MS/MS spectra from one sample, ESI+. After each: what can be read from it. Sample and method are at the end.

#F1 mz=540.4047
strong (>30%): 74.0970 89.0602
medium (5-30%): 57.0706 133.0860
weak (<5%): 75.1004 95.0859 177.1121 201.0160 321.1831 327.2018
The ion is C34H54NO4+. Confidence 0.93. Retention time: 613 s.
Assigned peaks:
- 74.0970: C4H12N+
- 57.0706: C4H9+

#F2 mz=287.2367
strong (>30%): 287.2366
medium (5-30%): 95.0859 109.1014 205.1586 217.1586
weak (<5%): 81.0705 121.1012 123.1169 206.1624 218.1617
The ion is C20H31O+. Confidence 0.99. Retention time: 616 s.
Assigned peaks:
- 287.2366: precursor
- 217.1586: C15H21O+ loss of C5H10
- 205.1586: C14H21O+ loss of C6H10
- 123.1169: C9H15+ loss of C11H16O
- 109.1014: C8H13+ loss of C12H18O
- 95.0859: C7H11+ loss of C13H20O
- 81.0705: C6H9+
Ranked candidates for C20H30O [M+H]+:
- C=CC1(C)CCC2=C(CC(=O)C3C(C)(C)CCCC23C)C1 (0.14)
- C=CC1(C)CC(=O)C2=C(CCC3C(C)(C)CCCC23C)C1 (0.04)
- C=CC(=C)CCC1C(C)=CC(=O)C2C(C)(C)CCCC12C (0.04)
- something else (0.78)

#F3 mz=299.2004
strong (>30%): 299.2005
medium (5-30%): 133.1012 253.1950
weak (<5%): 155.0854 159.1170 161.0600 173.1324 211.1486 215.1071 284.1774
The ion is C20H27O2+. Confidence 1.00. Retention time: 619 s.
Assigned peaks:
- 299.2005: precursor
- 284.1774: C19H24O2+•
- 253.1950: C19H25+ loss of CH2O2
- 215.1071: C14H15O2+ loss of C6H12
- 211.1486: C16H19+ loss of C4H8O2
- 173.1324: C13H17+ loss of C7H10O2
- 161.0600: C10H9O2+ loss of C10H18
- 159.1170: C12H15+ loss of C8H12O2
- 155.0854: C12H11+ loss of C8H16O2

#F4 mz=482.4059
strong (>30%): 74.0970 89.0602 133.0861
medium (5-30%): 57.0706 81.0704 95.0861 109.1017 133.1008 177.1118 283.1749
The ion is C25H56NO7+. Class: Organooxygen compounds. Confidence 0.95. Retention time: 621 s.
Assigned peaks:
- 283.1749: C12H27O7+ loss of C13H29N
- 109.1017: C8H13+
- 95.0861: C7H11+
- 81.0704: C6H9+
- 57.0706: C4H9+

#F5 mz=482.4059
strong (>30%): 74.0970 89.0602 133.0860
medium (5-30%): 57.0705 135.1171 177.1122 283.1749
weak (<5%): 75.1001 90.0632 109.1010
The ion is C25H56NO7+. Class: Organooxygen compounds. Confidence 0.95. Retention time: 627 s.
Assigned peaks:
- 283.1749: C12H27O7+ loss of C13H29N
- 135.1171: C10H15+
- 109.1010: C8H13+
- 57.0705: C4H9+

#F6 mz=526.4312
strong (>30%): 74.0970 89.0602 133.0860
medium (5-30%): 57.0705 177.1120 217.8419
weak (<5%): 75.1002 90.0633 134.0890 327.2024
The ion is C27H60NO8+. Class: Organooxygen compounds. Confidence 0.91. Retention time: 632 s.
Assigned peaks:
- 327.2024: C14H31O8+ loss of C13H29N
- 57.0705: C4H9+

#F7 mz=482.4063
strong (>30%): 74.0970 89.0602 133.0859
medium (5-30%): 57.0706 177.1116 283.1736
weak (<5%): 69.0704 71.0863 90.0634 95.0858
The ion is C25H56NO7+. Class: Organooxygen compounds. Confidence 0.95. Retention time: 633 s.
Assigned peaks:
- 57.0706: C4H9+

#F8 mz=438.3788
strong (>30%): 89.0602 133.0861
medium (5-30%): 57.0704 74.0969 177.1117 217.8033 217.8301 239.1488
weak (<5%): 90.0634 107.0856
The ion is C23H52NO6+. Class: Organooxygen compounds. Confidence 0.97. Retention time: 634 s.
Assigned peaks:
- 239.1488: C10H23O6+ loss of C13H29N
- 107.0856: C8H11+
- 57.0704: C4H9+

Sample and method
Source given for the study: environmental samples
Instrument: Q Exactive HF
Preparation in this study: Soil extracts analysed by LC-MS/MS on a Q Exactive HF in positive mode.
This injection: method: positive mode LC-MS/MS, Q Exactive HF; material: forest soil; setting: forest
Study: Tuebingen Forest Soil Meta-Metabolome
